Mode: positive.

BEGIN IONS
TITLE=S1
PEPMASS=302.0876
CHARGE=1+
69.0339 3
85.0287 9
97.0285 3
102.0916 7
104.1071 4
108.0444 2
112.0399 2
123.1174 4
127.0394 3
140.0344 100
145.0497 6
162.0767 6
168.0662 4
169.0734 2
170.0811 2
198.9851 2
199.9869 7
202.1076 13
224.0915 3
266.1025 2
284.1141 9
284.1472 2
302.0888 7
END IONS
C12H16NO8+; most likely C12H15NO8 as [M+H]+. No structure assigned. Observed at 27 s.
Candidates for C12H15NO8 [M+H]+, with the chance of each: p-Nitrophenyl-alpha-galactopyranoside, O=[N+]([O-])c1ccc(OC2OC(CO)C(O)C(O)C2O)cc1, p=0.10 | O=C(O)c1cccnc1OC1OC(CO)C(O)C(O)C1O (in silico), p=0.04 | not listed, p=0.86
Fragment ions: 85.0287 C4H5O2+ | 102.0916 C5H12NO+ | 140.0344 C6H6NO3+ | 145.0497 C6H9O4+ | 162.0767 C6H12NO4+ | 168.0662 C8H10NO3+ | 202.1076 C9H16NO4+ (loss of C3O4) | 302.0888 precursor

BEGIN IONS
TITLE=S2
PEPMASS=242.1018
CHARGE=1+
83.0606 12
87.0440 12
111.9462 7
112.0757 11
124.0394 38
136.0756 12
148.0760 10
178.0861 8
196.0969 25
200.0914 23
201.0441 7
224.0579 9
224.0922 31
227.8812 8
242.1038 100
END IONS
Ion formula C11H16NO5+; adduct and structure open. Observed at 39 s.
Fragment ions: 87.0440 C4H7O2+ | 112.0757 C6H10NO+ | 124.0394 C6H6NO2+ | 136.0756 C8H10NO+ | 148.0760 C9H10NO+ (loss of C2H6O4) | 178.0861 C10H12NO2+ (loss of CH2O2 + H2O) | 196.0969 C10H14NO3+ (loss of CH2O2) | 200.0914 C9H14NO4+ (loss of C2H2O) | 224.0922 C11H14NO4+ (loss of H2O) | 242.1038 precursor

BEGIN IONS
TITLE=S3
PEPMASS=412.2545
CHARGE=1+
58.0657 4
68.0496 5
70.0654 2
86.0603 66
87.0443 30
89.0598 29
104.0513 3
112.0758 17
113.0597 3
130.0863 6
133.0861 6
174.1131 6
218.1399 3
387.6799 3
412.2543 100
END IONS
Ion formula C18H38NO9+; adduct and structure open. Another ion of the same compound would help confirm this. Observed at 139 s.
Fragment ions: 58.0657 C3H8N+ | 68.0496 C4H6N+ | 86.0603 C4H8NO+ | 87.0443 C4H7O2+ | 89.0598 C4H9O2+ | 112.0758 C6H10NO+ | 113.0597 C6H9O2+ | 130.0863 C6H12NO2+ | 133.0861 C6H13O3+ | 174.1131 C8H16NO3+ | 218.1399 C10H20NO4+ | 412.2543 precursor

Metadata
Organism: Homo sapiens
Mass spectrometer: Q Exactive
Material: skin swab
Extract: ethanol-water (1:1)
Time: day 23
Treatment: bacteriophage therapy with antibiotics
Clinical group: Staphylococcus aureus device infection
Method: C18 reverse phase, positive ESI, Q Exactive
Title: Bacteriophage
